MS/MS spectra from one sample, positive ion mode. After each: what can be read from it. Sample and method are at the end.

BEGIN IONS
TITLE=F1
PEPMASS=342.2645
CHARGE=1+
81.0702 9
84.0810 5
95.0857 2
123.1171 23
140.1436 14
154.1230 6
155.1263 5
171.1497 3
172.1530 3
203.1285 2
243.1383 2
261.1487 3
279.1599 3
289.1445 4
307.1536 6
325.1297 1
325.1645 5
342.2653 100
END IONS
Composition C19H36NO4+; not identified further. Likely class: Fatty Acyls. It comes off at 6.3 min.
Annotated peaks: m/z 342.2653 C19H36NO4+ (precursor); m/z 203.1285 C10H19O4+; m/z 154.1230 C9H16NO+; m/z 140.1436 C9H18N+; m/z 123.1171 C9H15+; m/z 95.0857 C7H11+; m/z 84.0810 C5H10N+; m/z 81.0702 C6H9+

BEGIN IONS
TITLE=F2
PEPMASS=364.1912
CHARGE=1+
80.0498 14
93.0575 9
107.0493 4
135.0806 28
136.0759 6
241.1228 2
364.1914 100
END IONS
Likely formula C23H26NO3 ([M]+, ion C23H26NO3+). Likely class: Benzene and substituted derivatives. It comes off at 6.4 min.
Annotated peaks: m/z 364.1914 C23H26NO3+ (precursor); m/z 241.1228 C16H17O2+; m/z 136.0759 C8H10NO+; m/z 135.0806 C9H11O+; m/z 107.0493 C7H7O+; m/z 93.0575 C6H7N+•; m/z 80.0498 C5H6N+
Possible structures for C23H26NO3 [M]+ (probability): CC(C)(c1ccc(O)cc1)c1ccc(OCC(O)C[n+]2ccccc2)cc1 (in silico) 0.21; not listed 0.79

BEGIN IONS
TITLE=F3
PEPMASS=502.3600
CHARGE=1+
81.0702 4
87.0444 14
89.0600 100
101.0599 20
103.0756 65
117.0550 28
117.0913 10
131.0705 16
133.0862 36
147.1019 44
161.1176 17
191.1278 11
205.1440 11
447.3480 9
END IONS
Likely formula C23H48O10 ([M+NH4]+, ion C23H52NO10+). Likely class: Organooxygen compounds. It comes off at 6.0 min.
Annotated peaks: m/z 205.1440 C10H21O4+; m/z 191.1278 C9H19O4+; m/z 161.1176 C8H17O3+; m/z 147.1019 C7H15O3+; m/z 133.0862 C6H13O3+; m/z 131.0705 C6H11O3+; m/z 117.0913 C6H13O2+; m/z 117.0550 C5H9O3+; m/z 103.0756 C5H11O2+; m/z 101.0599 C5H9O2+; m/z 89.0600 C4H9O2+; m/z 87.0444 C4H7O2+; m/z 81.0702 C6H9+

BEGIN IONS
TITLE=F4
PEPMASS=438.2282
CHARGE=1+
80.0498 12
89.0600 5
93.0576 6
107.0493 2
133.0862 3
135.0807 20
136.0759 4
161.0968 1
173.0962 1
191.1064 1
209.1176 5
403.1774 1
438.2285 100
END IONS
Likely formula C26H32NO5 ([M]+, ion C26H32NO5+). Likely class: Benzene and substituted derivatives. It comes off at 5.9 min.
Annotated peaks: m/z 438.2285 C26H32NO5+ (precursor); m/z 209.1176 C12H17O3+; m/z 191.1064 C12H15O2+; m/z 173.0962 C12H13O+; m/z 161.0968 C11H13O+; m/z 136.0759 C8H10NO+; m/z 135.0807 C9H11O+; m/z 107.0493 C7H7O+; m/z 93.0576 C6H7N+•; m/z 80.0498 C5H6N+
Possible structures for C26H32NO5 [M]+ (probability): CC(C)(c1ccc(OCC(O)CO)cc1)c1ccc(OCC(O)C[n+]2ccccc2)cc1 (in silico) 0.20; not listed 0.80

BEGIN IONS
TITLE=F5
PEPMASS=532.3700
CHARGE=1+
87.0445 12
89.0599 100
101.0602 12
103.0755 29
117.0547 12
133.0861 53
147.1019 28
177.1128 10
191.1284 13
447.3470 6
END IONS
Likely formula C24H50O11 ([M+NH4]+, ion C24H54NO11+). Likely class: Organooxygen compounds. It comes off at 5.7 min.
Annotated peaks: m/z 191.1284 C9H19O4+; m/z 177.1128 C8H17O4+; m/z 147.1019 C7H15O3+; m/z 133.0861 C6H13O3+; m/z 117.0547 C5H9O3+; m/z 103.0755 C5H11O2+; m/z 101.0602 C5H9O2+; m/z 89.0599 C4H9O2+; m/z 87.0445 C4H7O2+
Possible structures for C24H50O11 [M+NH4]+ (probability): COCCOCCOCCOCCOCCOCCOCCOCCOCCOCCOC(C)C 0.11; not listed 0.89

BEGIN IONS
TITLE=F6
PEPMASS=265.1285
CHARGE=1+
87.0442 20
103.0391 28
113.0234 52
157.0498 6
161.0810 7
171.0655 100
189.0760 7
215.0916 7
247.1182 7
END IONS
Likely formula C11H20O7 ([M+H]+, ion C11H21O7+). It comes off at 3.6 min.
Annotated peaks: m/z 247.1182 C11H19O6+; m/z 215.0916 C10H15O5+; m/z 189.0760 C8H13O5+; m/z 171.0655 C8H11O4+; m/z 161.0810 C7H13O4+; m/z 113.0234 C5H5O3+; m/z 103.0391 C4H7O3+; m/z 87.0442 C4H7O2+

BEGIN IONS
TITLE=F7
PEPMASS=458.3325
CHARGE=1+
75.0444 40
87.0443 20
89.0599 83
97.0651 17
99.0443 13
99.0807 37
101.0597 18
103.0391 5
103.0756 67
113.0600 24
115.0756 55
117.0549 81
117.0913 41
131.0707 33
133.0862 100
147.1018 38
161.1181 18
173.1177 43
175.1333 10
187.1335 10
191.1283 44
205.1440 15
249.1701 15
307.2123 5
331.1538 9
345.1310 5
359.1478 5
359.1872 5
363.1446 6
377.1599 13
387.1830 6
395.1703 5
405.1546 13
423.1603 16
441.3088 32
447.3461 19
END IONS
Likely formula C21H44O9 ([M+NH4]+, ion C21H48NO9+). It comes off at 5.8 min.
Annotated peaks: m/z 249.1701 C12H25O5+; m/z 205.1440 C10H21O4+; m/z 191.1283 C9H19O4+; m/z 187.1335 C10H19O3+; m/z 175.1333 C9H19O3+; m/z 173.1177 C9H17O3+; m/z 161.1181 C8H17O3+; m/z 147.1018 C7H15O3+; m/z 133.0862 C6H13O3+; m/z 131.0707 C6H11O3+; m/z 117.0913 C6H13O2+; m/z 117.0549 C5H9O3+; m/z 115.0756 C6H11O2+; m/z 113.0600 C6H9O2+; m/z 103.0756 C5H11O2+; m/z 103.0391 C4H7O3+; m/z 101.0597 C5H9O2+; m/z 99.0807 C6H11O+; m/z 99.0443 C5H7O2+; m/z 97.0651 C6H9O+; m/z 89.0599 C4H9O2+; m/z 87.0443 C4H7O2+; m/z 75.0444 C3H7O2+

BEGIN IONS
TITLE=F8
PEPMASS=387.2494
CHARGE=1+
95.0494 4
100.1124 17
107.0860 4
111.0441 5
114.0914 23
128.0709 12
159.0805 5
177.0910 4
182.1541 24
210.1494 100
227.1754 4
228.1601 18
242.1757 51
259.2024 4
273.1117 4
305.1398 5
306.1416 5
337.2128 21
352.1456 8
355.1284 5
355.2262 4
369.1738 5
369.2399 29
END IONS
Likely formula C19H34N2O6 ([M+H]+, ion C19H35N2O6+). It comes off at 5.4 min.
Annotated peaks: m/z 369.2399 C19H33N2O5+; m/z 337.2128 C18H29N2O4+; m/z 259.2024 C13H27N2O3+; m/z 242.1757 C13H24NO3+; m/z 228.1601 C12H22NO3+; m/z 227.1754 C12H23N2O2+; m/z 210.1494 C12H20NO2+; m/z 182.1541 C11H20NO+; m/z 177.0910 C11H13O2+; m/z 159.0805 C11H11O+; m/z 128.0709 C6H10NO2+; m/z 114.0914 C6H12NO+; m/z 111.0441 C6H7O2+; m/z 107.0860 C8H11+; m/z 100.1124 C6H14N+; m/z 95.0494 C6H7O+

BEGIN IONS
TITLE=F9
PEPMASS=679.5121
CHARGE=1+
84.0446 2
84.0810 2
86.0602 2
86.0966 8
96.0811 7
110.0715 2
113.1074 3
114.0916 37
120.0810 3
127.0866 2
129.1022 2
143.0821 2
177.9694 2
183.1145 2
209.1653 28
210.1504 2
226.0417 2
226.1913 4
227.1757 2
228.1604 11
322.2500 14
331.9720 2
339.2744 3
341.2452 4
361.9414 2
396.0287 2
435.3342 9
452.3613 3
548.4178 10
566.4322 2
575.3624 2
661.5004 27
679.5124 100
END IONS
Composition C36H67N6O6+; not identified further. It comes off at 5.2 min.
Annotated peaks: m/z 679.5124 C36H67N6O6+ (precursor); m/z 661.5004 C36H65N6O5+; m/z 566.4322 C35H56N3O3+; m/z 548.4178 C30H54N5O4+; m/z 435.3342 C24H43N4O3+; m/z 322.2500 C18H32N3O2+; m/z 228.1604 C12H22NO3+; m/z 227.1757 C12H23N2O2+; m/z 226.1913 C12H24N3O+; m/z 209.1653 C12H21N2O+; m/z 143.0821 C6H11N2O2+; m/z 129.1022 C6H13N2O+; m/z 127.0866 C6H11N2O+; m/z 120.0810 C8H10N+; m/z 114.0916 C6H12NO+; m/z 113.1074 C6H13N2+; m/z 110.0715 C5H8N3+; m/z 96.0811 C6H10N+; m/z 86.0966 C5H12N+; m/z 86.0602 C4H8NO+; m/z 84.0810 C5H10N+; m/z 84.0446 C4H6NO+

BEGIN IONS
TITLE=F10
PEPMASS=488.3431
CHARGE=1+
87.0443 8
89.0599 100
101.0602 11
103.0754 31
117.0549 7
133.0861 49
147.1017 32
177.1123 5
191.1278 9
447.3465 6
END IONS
Likely formula C22H46O10 ([M+NH4]+, ion C22H50NO10+). Likely class: Organooxygen compounds. It comes off at 5.5 min.
Annotated peaks: m/z 191.1278 C9H19O4+; m/z 177.1123 C8H17O4+; m/z 147.1017 C7H15O3+; m/z 133.0861 C6H13O3+; m/z 117.0549 C5H9O3+; m/z 103.0754 C5H11O2+; m/z 101.0602 C5H9O2+; m/z 89.0599 C4H9O2+; m/z 87.0443 C4H7O2+

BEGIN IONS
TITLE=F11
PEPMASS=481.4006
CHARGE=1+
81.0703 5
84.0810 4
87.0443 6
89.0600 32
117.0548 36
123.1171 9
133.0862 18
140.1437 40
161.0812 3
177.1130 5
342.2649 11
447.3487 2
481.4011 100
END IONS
Likely formula C28H52N2O4 ([M+H]+, ion C28H53N2O4+). Likely class: Fatty Acyls. It comes off at 5.9 min.
Annotated peaks: m/z 481.4011 C28H53N2O4+ (precursor); m/z 342.2649 C19H36NO4+; m/z 161.0812 C7H13O4+; m/z 140.1437 C9H18N+; m/z 123.1171 C9H15+; m/z 117.0548 C5H9O3+; m/z 87.0443 C4H7O2+; m/z 84.0810 C5H10N+; m/z 81.0703 C6H9+
Possible structures for C28H52N2O4 [M+H]+ (probability): Bis(2,2,6,6-tetramethyl-4-piperidyl)sebacate, CC1(C)CC(OC(=O)CCCCCCCCC(=O)OC2CC(C)(C)NC(C)(C)C2)CC(C)(C)N1 0.18; CC1(C)CC(OC(=O)C(CCCCCCCC(=O)O)C2CC(C)(C)NC(C)(C)C2)CC(C)(C)N1 0.04; CCCCCCCC(C(=O)OC1CC(C)(C)NC(C)(C)C1)C(=O)OC1CC(C)(C)NC(C)(C)C1 0.04; not listed 0.74

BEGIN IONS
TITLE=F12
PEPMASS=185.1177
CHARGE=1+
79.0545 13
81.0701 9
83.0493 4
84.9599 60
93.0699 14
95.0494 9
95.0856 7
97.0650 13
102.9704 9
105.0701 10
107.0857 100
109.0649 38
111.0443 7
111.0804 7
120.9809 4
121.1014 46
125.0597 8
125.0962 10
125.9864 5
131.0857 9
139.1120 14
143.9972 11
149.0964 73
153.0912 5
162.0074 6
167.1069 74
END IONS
Likely formula C10H16O3 ([M+H]+, ion C10H17O3+). It comes off at 4.6 min.
Annotated peaks: m/z 167.1069 C10H15O2+; m/z 153.0912 C9H13O2+; m/z 149.0964 C10H13O+; m/z 139.1120 C9H15O+; m/z 131.0857 C10H11+; m/z 125.0962 C8H13O+; m/z 125.0597 C7H9O2+; m/z 121.1014 C9H13+; m/z 111.0804 C7H11O+; m/z 111.0443 C6H7O2+; m/z 109.0649 C7H9O+; m/z 107.0857 C8H11+; m/z 105.0701 C8H9+; m/z 97.0650 C6H9O+; m/z 95.0856 C7H11+; m/z 95.0494 C6H7O+; m/z 93.0699 C7H9+; m/z 83.0493 C5H7O+; m/z 81.0701 C6H9+; m/z 79.0545 C6H7+
Possible structures for C10H16O3 [M+H]+ (probability): 3-isopropenyl-6-oxoheptanoic acid, C=C(C)C(CCC(C)=O)CC(=O)O 0.16; CC(=O)CCCCC1CCC(=O)O1 (in silico) 0.08; not listed 0.76

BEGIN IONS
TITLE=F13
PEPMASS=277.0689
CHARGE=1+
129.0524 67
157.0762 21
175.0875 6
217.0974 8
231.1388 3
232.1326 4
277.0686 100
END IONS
Likely formula C12H14O6 ([M+Na]+, ion C12H14NaO6+). Likely class: Benzene and substituted derivatives. It comes off at 4.4 min.
Annotated peaks: m/z 277.0686 C12H14NaO6+ (precursor); m/z 129.0524 C4H10NaO3+
Possible structures for C12H14O6 [M+Na]+ (probability): 2-[2-(2-hydroxyethoxy)ethoxycarbonyl]benzoic acid, O=C(O)c1ccccc1C(=O)OCCOCCO 0.27; not listed 0.73

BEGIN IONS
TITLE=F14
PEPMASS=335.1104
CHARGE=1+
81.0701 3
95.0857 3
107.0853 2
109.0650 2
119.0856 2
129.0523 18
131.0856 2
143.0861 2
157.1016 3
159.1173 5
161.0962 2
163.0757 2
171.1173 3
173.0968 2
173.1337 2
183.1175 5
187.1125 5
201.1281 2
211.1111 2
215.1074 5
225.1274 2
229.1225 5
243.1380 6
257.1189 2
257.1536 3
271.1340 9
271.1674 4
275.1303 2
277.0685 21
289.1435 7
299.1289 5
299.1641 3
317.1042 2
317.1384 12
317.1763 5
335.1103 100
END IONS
Likely formula C15H20O7 ([M+Na]+, ion C15H20NaO7+). It comes off at 5.2 min.
Annotated peaks: m/z 335.1103 C15H20NaO7+ (precursor); m/z 277.0685 C12H14NaO6+; m/z 215.1074 C14H15O2+; m/z 187.1125 C13H15O+; m/z 183.1175 C14H15+; m/z 173.0968 C12H13O+; m/z 171.1173 C13H15+; m/z 163.0757 C10H11O2+; m/z 161.0962 C11H13O+; m/z 159.1173 C12H15+; m/z 157.1016 C12H13+; m/z 143.0861 C11H11+; m/z 131.0856 C10H11+; m/z 129.0523 C4H10NaO3+; m/z 119.0856 C9H11+; m/z 109.0650 C7H9O+; m/z 107.0853 C8H11+; m/z 95.0857 C7H11+; m/z 81.0701 C6H9+

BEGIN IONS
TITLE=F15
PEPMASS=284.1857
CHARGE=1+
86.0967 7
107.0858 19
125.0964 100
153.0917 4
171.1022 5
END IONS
Composition C15H26NO4+; not identified further. It comes off at 6.4 min.
Annotated peaks: m/z 171.1022 C9H15O3+; m/z 153.0917 C9H13O2+; m/z 125.0964 C8H13O+; m/z 107.0858 C8H11+; m/z 86.0967 C5H12N+

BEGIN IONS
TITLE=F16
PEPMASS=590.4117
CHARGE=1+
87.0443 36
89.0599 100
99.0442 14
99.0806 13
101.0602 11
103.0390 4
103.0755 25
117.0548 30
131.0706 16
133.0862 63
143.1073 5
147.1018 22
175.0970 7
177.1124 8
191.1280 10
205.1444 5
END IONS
Likely formula C27H56O12 ([M+NH4]+, ion C27H60NO12+). Likely class: Organooxygen compounds. It comes off at 6.2 min.
Annotated peaks: m/z 205.1444 C10H21O4+; m/z 191.1280 C9H19O4+; m/z 177.1124 C8H17O4+; m/z 175.0970 C8H15O4+; m/z 147.1018 C7H15O3+; m/z 143.1073 C8H15O2+; m/z 133.0862 C6H13O3+; m/z 131.0706 C6H11O3+; m/z 117.0548 C5H9O3+; m/z 103.0755 C5H11O2+; m/z 103.0390 C4H7O3+; m/z 101.0602 C5H9O2+; m/z 99.0806 C6H11O+; m/z 99.0442 C5H7O2+; m/z 89.0599 C4H9O2+; m/z 87.0443 C4H7O2+

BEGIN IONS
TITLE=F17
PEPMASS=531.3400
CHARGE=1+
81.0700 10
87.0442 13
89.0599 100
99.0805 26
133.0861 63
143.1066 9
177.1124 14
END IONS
Composition C24H51O12+; not identified further. Likely class: Organooxygen compounds. It comes off at 5.2 min.
Annotated peaks: m/z 177.1124 C8H17O4+; m/z 143.1066 C8H15O2+; m/z 133.0861 C6H13O3+; m/z 99.0805 C6H11O+; m/z 89.0599 C4H9O2+; m/z 87.0442 C4H7O2+; m/z 81.0700 C6H9+

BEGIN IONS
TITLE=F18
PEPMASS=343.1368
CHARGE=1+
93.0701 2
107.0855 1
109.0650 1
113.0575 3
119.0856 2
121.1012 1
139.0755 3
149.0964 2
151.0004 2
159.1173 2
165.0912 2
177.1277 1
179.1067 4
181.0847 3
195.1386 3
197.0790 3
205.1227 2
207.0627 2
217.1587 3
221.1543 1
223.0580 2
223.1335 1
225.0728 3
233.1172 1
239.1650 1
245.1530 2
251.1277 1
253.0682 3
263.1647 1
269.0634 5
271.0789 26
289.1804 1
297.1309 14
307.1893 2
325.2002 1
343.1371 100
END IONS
Likely formula C14H24O8 ([M+Na]+, ion C14H24NaO8+). It comes off at 5.8 min.
Annotated peaks: m/z 343.1371 C14H24NaO8+ (precursor); m/z 297.1309 C13H22NaO6+; m/z 271.0789 C10H16NaO7+; m/z 269.0634 C10H14NaO7+; m/z 253.0682 C10H14NaO6+; m/z 251.1277 C14H19O4+; m/z 225.0728 C9H14NaO5+; m/z 223.1335 C13H19O3+; m/z 223.0580 C9H12NaO5+; m/z 207.0627 C9H12NaO4+; m/z 205.1227 C13H17O2+; m/z 197.0790 C8H14NaO4+; m/z 195.1386 C12H19O2+; m/z 181.0847 C8H14NaO3+; m/z 179.1067 C11H15O2+; m/z 177.1277 C12H17O+; m/z 165.0912 C10H13O2+; m/z 159.1173 C12H15+; m/z 151.0004 C5H4NaO4+; m/z 149.0964 C10H13O+; m/z 139.0755 C8H11O2+; m/z 121.1012 C9H13+; m/z 119.0856 C9H11+; m/z 113.0575 C4H10NaO2+; m/z 109.0650 C7H9O+; m/z 107.0855 C8H11+; m/z 93.0701 C7H9+

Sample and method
Source given for the study: environmental samples
Acquired on: Q Exactive
Sample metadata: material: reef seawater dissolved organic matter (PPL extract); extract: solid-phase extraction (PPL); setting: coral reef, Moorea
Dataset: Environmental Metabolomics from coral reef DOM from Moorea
